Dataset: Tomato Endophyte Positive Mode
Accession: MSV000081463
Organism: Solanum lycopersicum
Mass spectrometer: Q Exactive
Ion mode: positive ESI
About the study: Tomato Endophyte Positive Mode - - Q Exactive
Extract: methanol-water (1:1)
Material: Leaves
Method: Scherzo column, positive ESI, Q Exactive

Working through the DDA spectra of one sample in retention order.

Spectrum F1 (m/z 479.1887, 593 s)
479.1886   1000 <C22H32NaO10+ precursor>
435.1990   401 <C21H32NaO8+ (loss of CO2)>
393.1884   119 <C19H30NaO7+ (loss of C3H2O3)>
289.0525   74 <C9H14NaO9+>
231.1356   66 <C13H20NaO2+>
245.0630   24 <C8H14NaO7+>
123.0805   17 <C8H11O+>
259.1299   17 <C14H20NaO3+>
93.0698   15
107.0855   15
81.0699   13
133.1013   12
203.0529   12
375.1777   11
119.0855   11
79.0543   11
91.0542   10
131.0853   10
121.1009   10
109.1011   9
95.0855   9
97.1012   8
105.0700   8
109.0649   8
213.1256   8
85.0287   8
135.1167   7
Call: Likely formula C22H32O10 ([M+Na]+, ion C22H32NaO10+).
Ranked candidates for C22H32O10 [M+Na]+: CC1=CC(=O)CC(C)(C)C1C=CC(C)OC1OC(COC(=O)CC(=O)O)C(O)C(O)C1O (in silico), p=0.10; none of these, p=0.90

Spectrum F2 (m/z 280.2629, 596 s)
280.2630   1000 <C18H34NO+ precursor>
81.0700   130 <C6H9+>
95.0855   119 <C7H11+>
79.0544   96 <C6H7+>
250.2528   84 <C17H32N+ (loss of CH2O)>
93.0699   72 <C7H9+>
83.0856   60 <C6H11+>
262.2530   59 <C18H32N+ (loss of H2O)>
82.0653   59 <C5H8N+>
109.1012   54 <C8H13+>
91.0542   51 <C7H7+>
121.1010   44 <C9H13+>
107.0855   43 <C8H11+>
119.0856   41 <C9H11+>
97.1012   35 <C7H13+>
94.0652   32 <C6H8N+>
105.0700   32 <C8H9+>
133.1010   26 <C10H13+>
100.0759   25 <C5H10NO+>
86.0601   24 <C4H8NO+>
95.0494   22 <C6H7O+>
80.0498   21 <C5H6N+>
135.1162   20 <C10H15+>
96.0807   18 <C6H10N+>
98.0600   17 <C5H8NO+>
260.2370   14
123.1169   13 <C9H15+>
97.0648   12 <C6H9O+>
Call: Composition C18H34NO+; not identified further.

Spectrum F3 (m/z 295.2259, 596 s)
277.2159   1000 <C18H29O2+ (loss of H2O)>
295.2255   614 <C18H31O3+ precursor>
81.0700   589 <C6H9+>
95.0855   535 <C7H11+>
93.0699   518 <C7H9+>
221.0600   437
107.0855   397 <C8H11+>
79.0544   396 <C6H7+>
109.1012   388 <C8H13+>
249.0536   357
121.1011   323 <C9H13+>
151.1117   320 <C10H15O+>
119.0855   319 <C9H11+>
91.0542   305 <C7H7+>
105.0699   291 <C8H9+>
133.1011   261 <C10H13+>
135.1168   258 <C10H15+>
123.0804   257 <C8H11O+>
111.0804   247 <C7H11O+>
147.1167   235 <C11H15+>
83.0856   234 <C6H11+>
165.1273   231 <C11H17O+>
95.0491   222 <C6H7O+>
97.0648   204 <C6H9O+>
71.0858   196 <C5H11+>
97.1011   196 <C7H13+>
99.0803   195 <C6H11O+>
137.0963   193 <C9H13O+>
Call: Composition C18H31O3+; not identified further.

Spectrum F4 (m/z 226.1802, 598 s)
226.1803   1000 <C13H24NO2+ precursor>
180.1747   728 <C12H22N+ (loss of CH2O2)>
81.0700   349 <C6H9+>
163.1482   341 <C12H19+ (loss of CH5NO2)>
83.0856   322 <C6H11+>
95.0855   311 <C7H11+>
107.0855   235 <C8H11+>
97.1012   220 <C7H13+>
121.1012   203 <C9H13+>
93.0699   151 <C7H9+>
181.1587   120 <C12H21O+ (loss of CH3NO)>
97.0648   103 <C6H9O+>
124.1120   99 <C8H14N+>
79.0544   96 <C6H7+>
198.1852   95
173.1325   82 <C13H17+ (loss of 2 H2O + NH3)>
111.0805   78 <C7H11O+>
100.0756   78 <C5H10NO+>
208.1696   68 <C13H22NO+ (loss of H2O)>
109.1012   66 <C8H13+>
114.0914   62 <C6H12NO+>
138.1278   60 <C9H16N+ (loss of C4H8O2)>
131.0855   57 <C10H11+ (loss of C3H13NO2)>
125.0961   46 <C8H13O+>
110.0966   45 <C7H12N+>
86.0601   44
135.1169   44 <C10H15+ (loss of C3H9NO2)>
71.0858   43
Call: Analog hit: Brassylic acid | O=C(O)CCCCCCCCCCCC(=O)O | [M+H-H2O]+ | delta -0.9840 | +HN -O. Ion formula C13H24NO2+. Probably O replaced by NH (such as acid to amide); the site is not known. The formula is firmer than the structure.

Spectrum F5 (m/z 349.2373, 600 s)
81.0700   1000 <C6H9+>
105.0699   886 <C8H9+>
275.2001   878 <C18H27O2+ (loss of C3H6O2)>
79.0544   867 <C6H7+>
91.0542   814 <C7H7+>
133.1011   787 <C10H13+>
119.0855   776 <C9H11+>
93.0699   775 <C7H9+>
349.2383   672 <C21H33O4+ precursor>
107.0855   608 <C8H11+>
95.0855   600 <C7H11+>
131.0854   566 <C10H11+>
145.1012   490 <C11H13+>
147.1168   430 <C11H15+>
149.0962   417 <C10H13O+>
97.0648   355 <C6H9O+>
159.1170   329 <C12H15+>
117.0699   306 <C9H9+>
109.1012   306 <C8H13+>
107.0492   299 <C7H7O+>
121.1012   269 <C9H13+>
95.0492   259 <C6H7O+>
257.1897   221 <C18H25O+ (loss of C3H8O3)>
109.0648   213 <C7H9O+>
219.1745   207 <C15H23O+>
135.1168   200 <C10H15+>
83.0494   198 <C5H7O+>
173.1323   195 <C13H17+>
Call: Composition C21H33O4+; not identified further.
Ranked candidates for C21H34O5 [M+H-H2O]+: CCC=CCC1C(=O)C=CC1CCCCCCCC(=O)OCC(O)CO, p=0.38; none of these, p=0.62

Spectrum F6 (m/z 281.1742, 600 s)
79.0544   1000 <C6H7+>
93.0699   838 <C7H9+>
91.0542   710 <C7H7+>
81.0700   649 <C6H9+>
105.0698   596 <C8H9+>
147.1167   574 <C11H15+>
281.1746   515 <C16H25O4+ precursor>
95.0855   466 <C7H11+>
171.1167   400 <C13H15+>
119.0855   388 <C9H11+>
95.0491   382 <C6H7O+>
83.0492   330 <C5H7O+>
129.0697   282 <C10H9+>
107.0855   278 <C8H11+>
161.1324   234 <C12H17+>
133.1010   216 <C10H13+>
207.1378   157 <C13H19O2+ (loss of C3H6O2)>
189.1272   148 <C13H17O+ (loss of C3H8O3)>
143.0855   144 <C11H11+>
145.1012   139 <C11H13+>
117.0697   130 <C9H9+>
81.0336   124 <C5H5O+>
109.0647   112 <C7H9O+>
123.0804   109 <C8H11O+>
113.0596   100 <C6H9O2+>
107.0490   97 <C7H7O+>
83.0856   95 <C6H11+>
109.1011   94 <C8H13+>
Call: Composition C16H25O4+; not identified further.

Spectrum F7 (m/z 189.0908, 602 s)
148.0518   1000 <C9H8O2+•>
189.0909   504 <C12H13O2+ precursor>
161.0961   469 <C11H13O+ (loss of CO)>
161.0597   355 <C10H9O2+ (loss of C2H4)>
129.0698   296 <C10H9+ (loss of C2H4O2)>
91.0542   213 <C7H7+ (loss of C5H6O2)>
85.0285   203 <C4H5O2+>
157.0648   193 <C11H9O+ (loss of CH4O)>
146.0725   142 <C10H10O+•>
174.0675   114 <C11H10O2+•>
119.0490   98 <C8H7O+ (loss of C4H6O)>
105.0698   88 <C8H9+ (loss of C4H4O2)>
121.0648   82 <C8H9O+ (loss of C4H4O)>
128.0620   80
107.0491   65 <C7H7O+ (loss of C5H6O)>
133.0283   57 <C8H5O2+ (loss of C4H8)>
133.1010   51 <C10H13+ (loss of C2O2)>
147.0805   50 <C10H11O+ (loss of C2H2O)>
119.0855   49 <C9H11+ (loss of C3H2O2)>
131.0855   47 <C10H11+ (loss of C2H2O2)>
87.0077   47
118.0414   36
133.0647   36
131.0491   35
144.0571   35
160.0519   33
143.0856   30
147.1168   29
Call: Composition C12H13O2+; not identified further.

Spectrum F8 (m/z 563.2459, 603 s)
563.2460   1000 <C27H40NaO11+ precursor>
519.2568   342 <C26H40NaO9+ (loss of CO2)>
545.2352   131 <C27H38NaO10+ (loss of H2O)>
289.0525   118 <C9H14NaO9+>
477.2462   94 <C24H38NaO8+ (loss of C3H2O3)>
501.2468   84 <C26H38NaO8+ (loss of CH2O3)>
81.0701   62 <C6H9+>
315.1931   57 <C18H28NaO3+>
93.0699   47 <C7H9+>
95.0854   39 <C7H11+>
119.0857   38 <C9H11+>
107.0856   36 <C8H11+>
91.0541   36 <C7H7+>
459.2355   28 <C24H36NaO7+>
79.0545   28 <C6H7+>
133.1014   28 <C10H13+>
105.0698   27 <C8H9+>
85.0284   24 <C4H5O2+>
297.1812   24 <C18H26NaO2+>
109.1013   23 <C8H13+>
121.1012   22 <C9H13+>
95.0490   22 <C6H7O+>
81.0339   22 <C5H5O+>
447.3459   21
97.0646   20 <C6H9O+>
145.1010   14
131.0858   14
159.1171   13
Call: Likely formula C27H40O11 ([M+Na]+, ion C27H40NaO11+).

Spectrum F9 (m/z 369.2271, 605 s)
137.0597   1000 <C8H9O2+>
277.1792   480 <C17H25O3+ (loss of C3H8O3)>
295.1896   344 <C17H27O4+ (loss of C3H6O2)>
81.0700   178 <C6H9+>
111.0440   171 <C6H7O2+>
249.1848   135 <C16H25O2+>
231.1744   115 <C16H23O+>
207.0654   111
351.2162   109 <C20H31O5+ (loss of H2O)>
203.1794   97 <C15H23+>
95.0855   96 <C7H11+>
177.0547   92 <C10H9O3+>
109.0648   82 <C7H9O+>
147.1168   78 <C11H15+>
175.1115   68 <C12H15O+>
161.0962   68 <C11H13O+>
93.0699   67 <C7H9+>
107.0855   66 <C8H11+>
135.1168   65 <C10H15+>
207.0478   62
133.1011   58 <C10H13+>
175.0389   56 <C10H7O3+>
125.0598   56 <C7H9O2+>
121.1012   54 <C9H13+>
149.0961   53 <C10H13O+>
145.0283   52 <C9H5O2+>
109.1012   52 <C8H13+>
119.0855   51 <C9H11+>
Call: Composition C20H33O6+; not identified further.

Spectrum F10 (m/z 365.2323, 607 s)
291.1950   1000 <C18H27O3+ (loss of C3H6O2)>
365.2317   388 <C21H33O5+ precursor>
223.1330   320 <C13H19O3+>
93.0699   157 <C7H9+>
81.0700   155 <C6H9+>
273.1846   151 <C18H25O2+ (loss of C3H8O3)>
79.0544   144 <C6H7+>
97.1012   138 <C7H13+>
107.0855   132 <C8H11+>
125.0962   117 <C8H13O+>
97.0284   113 <C5H5O2+>
119.0854   105 <C9H11+>
105.0699   101 <C8H9+>
109.1011   98 <C8H13+>
91.0542   97 <C7H7+>
95.0855   95 <C7H11+>
95.0491   82 <C6H7O+>
83.0857   72 <C6H11+>
131.0854   69 <C10H11+>
117.0699   61 <C9H9+>
145.1014   61 <C11H13+>
147.0804   60 <C10H11O+>
121.1013   57 <C9H13+>
189.1124   56 <C9H17O4+>
123.0803   55 <C8H11O+>
133.1010   51 <C10H13+>
135.0803   49 <C9H11O+>
161.0962   47 <C11H13O+>
Call: Composition C21H33O5+; not identified further.

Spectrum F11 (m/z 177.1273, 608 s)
177.1273   1000 <C12H17O+ precursor>
93.0698   867 <C7H9+ (loss of C5H8O)>
107.0855   636 <C8H11+ (loss of C4H6O)>
159.1168   507 <C12H15+ (loss of H2O)>
131.0855   472 <C10H11+ (loss of C2H6O)>
79.0543   397 <C6H7+ (loss of C6H10O)>
117.0698   375 <C9H9+ (loss of C3H8O)>
91.0542   343 <C7H7+ (loss of C5H10O)>
81.0700   332 <C6H9+ (loss of C6H8O)>
105.0698   322 <C8H9+ (loss of C4H8O)>
121.0647   258 <C8H9O+ (loss of C4H8)>
145.0284   246
121.1011   245 <C9H13+ (loss of C3H4O)>
149.1324   237 <C11H17+ (loss of CO)>
119.0855   221 <C9H11+ (loss of C3H6O)>
135.0803   198 <C9H11O+ (loss of C3H6)>
133.1011   159 <C10H13+ (loss of C2H4O)>
109.0647   150 <C7H9O+ (loss of C5H8)>
95.0490   144 <C6H7O+ (loss of C6H10)>
95.0855   136 <C7H11+ (loss of C5H6O)>
135.1167   131 <C10H15+ (loss of C2H2O)>
144.0933   122 <C11H12+•>
117.0334   117
107.0491   107 <C7H7O+ (loss of C5H10)>
83.0856   82 <C6H11+ (loss of C6H6O)>
129.0698   69 <C10H9+ (loss of C2H8O)>
130.0777   66
149.0961   55 <C10H13O+ (loss of C2H4)>
Call: Composition C12H17O+; not identified further.

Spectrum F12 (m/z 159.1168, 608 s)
159.1169   1000 <C12H15+ precursor>
131.0855   644 <C10H11+ (loss of C2H4)>
117.0698   243 <C9H9+ (loss of C3H6)>
144.0934   131 <C11H12+•>
105.0699   122 <C8H9+ (loss of C4H6)>
130.0777   109 <C10H10+•>
91.0542   88 <C7H7+ (loss of C5H8)>
129.0699   88 <C10H9+ (loss of C2H6)>
117.9595   68
119.0855   63 <C9H11+ (loss of C3H4)>
76.9332   48
135.9700   36
157.1012   34
114.0371   32
115.0542   28 <C9H7+ (loss of C3H8)>
94.9436   16
116.0620   15
128.9508   14
146.9611   12
142.0779   11
79.0542   9
72.9374   8
90.9476   8
143.0856   8
128.0618   7
103.0541   7
125.9610   7
Call: Composition C12H15+; not identified further.

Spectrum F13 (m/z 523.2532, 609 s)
275.2001   1000 <C18H27O2+>
149.0962   476 <C10H13O+>
85.0649   416 <C5H9O+>
121.1011   405 <C9H13+>
119.0856   404 <C9H11+>
137.0961   404 <C9H13O+>
95.0855   395 <C7H11+>
523.2573   390 <C27H39O10+ precursor>
257.1897   381 <C18H25O+>
173.1325   362 <C13H17+>
133.1011   321 <C10H13+>
145.1012   318 <C11H13+>
107.0855   273 <C8H11+>
93.0698   272 <C7H9+>
201.1275   263 <C14H17O+>
85.0285   257 <C4H5O2+>
81.0700   245 <C6H9+>
105.0699   245 <C8H9+>
83.0493   221 <C5H7O+>
161.0963   218 <C11H13O+>
215.1433   218 <C15H19O+>
135.1166   217 <C10H15+>
159.1170   217 <C12H15+>
131.0856   216 <C10H11+>
109.1011   208 <C8H13+>
163.1119   184 <C11H15O+>
81.0336   183 <C5H5O+>
95.0490   181 <C6H7O+>
Call: Composition C27H39O10+; not identified further.

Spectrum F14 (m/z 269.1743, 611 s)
81.0700   1000 <C6H9+>
93.0699   783 <C7H9+>
269.1734   617 <C15H25O4+ precursor>
149.1325   568 <C11H17+>
107.0855   486 <C8H11+>
79.0544   431 <C6H7+>
95.0855   357 <C7H11+>
159.1170   323 <C12H15+>
121.1011   323 <C9H13+>
97.0648   253 <C6H9O+>
91.0542   236 <C7H7+>
83.0857   234 <C6H11+>
135.1165   205 <C10H15+>
131.0854   195 <C10H11+>
133.1012   183 <C10H13+>
177.1272   172 <C12H17O+ (loss of C3H8O3)>
95.0492   171 <C6H7O+>
105.0699   171 <C8H9+>
195.1378   161 <C12H19O2+ (loss of C3H6O2)>
123.0803   154 <C8H11O+>
109.1012   150 <C8H13+>
117.0698   148 <C9H9+>
111.0802   137 <C7H11O+>
119.0856   135 <C9H11+>
83.0491   128 <C5H7O+>
109.0647   103 <C7H9O+>
228.2684   95
157.1012   91 <C12H13+>
Call: Composition C15H25O4+; not identified further.

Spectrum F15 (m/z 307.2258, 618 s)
307.2259   1000 <C19H31O3+ precursor>
275.2000   561 <C18H27O2+ (loss of CH4O)>
105.0699   346 <C8H9+>
119.0855   301 <C9H11+>
133.1012   263 <C10H13+>
91.0542   238 <C7H7+>
93.0699   228 <C7H9+>
147.1168   227 <C11H15+>
81.0700   182 <C6H9+>
95.0855   177 <C7H11+>
107.0855   164 <C8H11+>
79.0544   158 <C6H7+>
151.1118   151 <C10H15O+>
121.1012   135 <C9H13+>
109.0648   130 <C7H9O+>
145.1011   130 <C11H13+>
163.1117   124 <C11H15O+>
109.1012   123 <C8H13+>
131.0854   122 <C10H11+>
257.1898   117 <C18H25O+ (loss of CH6O2)>
123.0803   116 <C8H11O+>
165.1275   114 <C11H17O+>
159.1169   110 <C12H15+>
239.1795   106 <C18H23+ (loss of CH8O3)>
137.0960   95 <C9H13O+>
117.0699   89 <C9H9+>
97.0648   80 <C6H9O+>
149.0961   76 <C10H13O+>
Call: Composition C19H31O3+; not identified further.

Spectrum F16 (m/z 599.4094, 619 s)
599.4098   1000 <C40H55O4+ precursor>
507.3466   970 <C33H47O4+ (loss of C7H8)>
233.1535   571 <C15H21O2+>
221.1532   550 <C14H21O2+>
119.0855   500 <C9H11+>
121.1011   453 <C9H13+>
157.1013   435 <C12H13+>
107.0855   432 <C8H11+>
105.0699   404 <C8H9+>
145.1012   363 <C11H13+>
165.0911   351 <C10H13O2+>
93.0699   347 <C7H9+>
171.1168   328 <C13H15+>
143.0854   324 <C11H11+>
133.1012   313 <C10H13+>
169.1013   260 <C13H13+>
183.1171   254 <C14H15+>
159.1167   251 <C12H15+>
147.0805   248 <C10H11O+>
131.0854   240 <C10H11+>
149.0961   235 <C10H13O+>
167.1068   231 <C10H15O2+>
123.0804   213 <C8H11O+>
197.1325   213 <C15H17+>
81.0700   210 <C6H9+>
151.0753   202 <C9H11O2+>
135.0803   200 <C9H11O+>
95.0855   198 <C7H11+>
Call: Composition C40H55O4+; not identified further. Class: Prenol lipids.

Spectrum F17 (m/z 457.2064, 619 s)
209.1537   1000 <C13H21O2+>
165.1274   485 <C11H17O+>
151.1117   133 <C10H15O+>
97.0284   118 <C5H5O2+>
137.0961   116 <C9H13O+>
127.0389   100 <C6H7O3+>
121.1011   85 <C9H13+>
81.0336   74 <C5H5O+>
133.1012   73 <C10H13+>
85.0285   73 <C4H5O2+>
149.0962   73 <C10H13O+>
191.1429   66 <C13H19O+>
149.1325   64 <C11H17+>
107.0855   57 <C8H11+>
145.0497   44 <C6H9O4+>
109.0647   43 <C7H9O+>
87.0077   36
99.0440   36
231.0499   34
123.0804   32
105.0182   27
105.0699   27
160.0429   26
81.0700   26
95.0855   25
95.0492   25
123.1170   24
447.3476   22
Call: Composition C22H33O10+; not identified further. Class: Fatty Acyls.

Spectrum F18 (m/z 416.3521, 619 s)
416.3524   1000 <C27H46NO2+ precursor>
161.1325   179 <C12H17+>
398.3418   117 <C27H44NO+ (loss of H2O)>
255.2104   86 <C19H27+>
273.2210   71 <C19H29O+>
147.1169   37 <C11H15+>
70.0654   36 <C4H8N+>
126.1277   35 <C8H16N+>
159.1169   33 <C12H15+>
124.1121   28 <C8H14N+>
105.0698   24 <C8H9+>
107.0855   24 <C8H11+>
133.1011   24 <C10H13+>
119.0857   20 <C9H11+>
173.1325   19 <C13H17+>
95.0854   19 <C7H11+>
81.0700   18 <C6H9+>
145.1013   17 <C11H13+>
93.0698   17 <C7H9+>
114.0914   17 <C6H12NO+>
381.1957   15
121.1012   15 <C9H13+>
135.1172   15 <C10H15+>
109.1013   14 <C8H13+>
97.0648   13
79.0544   13 <C6H7+>
199.1486   13 <C15H19+>
91.0542   11 <C7H7+>
Call: Tomatidine, C27H45NO2, [M+H]+, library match (level 2). SMILES CC1CCC2(NC1)OC1CC3C4CCC5CC(O)CCC5(C)C4CCC3(C)C1C2C. Class: Lipids and lipid-like molecules > Steroids and steroid derivatives.

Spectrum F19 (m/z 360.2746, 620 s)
173.1172   1000 <C9H17O3+>
121.1012   712 <C9H13+>
93.0699   648 <C7H9+>
275.2000   497 <C18H27O2+ (loss of CH11NO3)>
109.1012   490 <C8H13+>
79.0544   472 <C6H7+>
71.0494   453 <C4H7O+>
107.0854   429 <C8H11+>
153.1273   330 <C10H17O+>
95.0855   328 <C7H11+>
155.1066   308 <C9H15O2+>
81.0699   286 <C6H9+>
189.1119   200 <C9H17O4+>
97.1014   174 <C7H13+>
125.0958   166 <C8H13O+>
119.0855   164 <C9H11+>
91.0541   158 <C7H7+>
83.0856   135 <C6H11+>
105.0698   134 <C8H9+>
133.1008   124 <C10H13+>
97.0649   115 <C6H9O+>
123.1168   106 <C9H15+>
147.1169   97 <C11H15+>
149.0960   87 <C10H13O+>
145.1015   76 <C11H13+>
111.0806   61 <C7H11O+>
135.1168   57 <C10H15+>
137.0963   55 <C9H13O+>
Call: Composition C19H38NO5+; not identified further. Class: Fatty Acyls.

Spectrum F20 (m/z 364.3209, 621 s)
364.3211   1000 <C23H42NO2+ precursor>
305.2468   911 <C20H33O2+ (loss of C3H9N)>
81.0700   418 <C6H9+>
93.0699   411 <C7H9+>
95.0855   298 <C7H11+>
79.0544   270 <C6H7+>
107.0855   227 <C8H11+>
121.1012   179 <C9H13+>
109.1012   131 <C8H13+>
91.0543   118 <C7H7+>
135.1168   83 <C10H15+>
83.0856   79 <C6H11+>
119.0855   76 <C9H11+>
105.0699   69 <C8H9+>
149.1325   56 <C11H17+>
133.1013   51 <C10H13+>
123.1165   37 <C9H15+>
147.1166   30
95.0489   27
97.1011   27
109.0647   24
117.0697   24
97.0646   23
99.0439   23
163.1481   21
161.1322   20
131.0855   19
99.0803   17
Call: Likely formula C23H42NO2 ([M]+, ion C23H42NO2+). Class: Organonitrogen compounds.

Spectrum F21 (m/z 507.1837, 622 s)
507.1829   1000 <C23H32NaO11+ precursor>
463.1932   345 <C22H32NaO9+ (loss of CO2)>
421.1836   135 <C20H30NaO8+ (loss of C3H2O3)>
289.0522   63 <C9H14NaO9+>
259.1308   34 <C14H20NaO3+>
81.0701   22 <C6H9+>
93.0698   21 <C7H9+>
91.0541   21 <C7H7+>
107.0854   17 <C8H11+>
287.1255   17 <C15H20NaO4+>
95.0855   16 <C7H11+>
163.0387   15 <C9H7O3+>
119.0855   15 <C9H11+>
105.0697   15 <C8H9+>
85.0285   14 <C4H5O2+>
79.0543   14 <C6H7+>
445.1812   13
97.0647   11
227.0525   11
403.1723   11
127.0389   11
145.1011   11
159.1170   11
133.1008   10
81.0336   10
147.1169   10
257.1138   10
149.0968   8
Call: Likely formula C23H32O11 ([M+Na]+, ion C23H32NaO11+).

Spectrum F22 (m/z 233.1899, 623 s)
233.1899   1000 <C16H25O+ precursor>
215.1796   759 <C16H23+ (loss of H2O)>
135.1168   457 <C10H15+ (loss of C6H10O)>
93.0699   411 <C7H9+>
149.0597   323
121.1011   319 <C9H13+>
145.1011   285 <C11H13+ (loss of C5H12O)>
107.0855   265 <C8H11+>
131.0855   263 <C10H11+>
149.1325   261 <C11H17+ (loss of C5H8O)>
79.0544   252 <C6H7+>
81.0700   242 <C6H9+>
133.1012   230 <C10H13+>
159.1169   223 <C12H15+ (loss of C4H10O)>
119.0856   218 <C9H11+>
173.1325   214 <C13H17+ (loss of C3H8O)>
105.0699   206 <C8H9+>
95.0855   198 <C7H11+>
147.1169   195 <C11H15+ (loss of C5H10O)>
91.0542   186 <C7H7+>
205.1221   178
187.1481   149 <C14H19+ (loss of C2H6O)>
121.0284   134
191.0342   115
109.1013   94 <C8H13+>
117.0698   71 <C9H9+>
111.0804   71 <C7H11O+>
97.0647   69 <C6H9O+>
Call: Composition C16H25O+; not identified further.
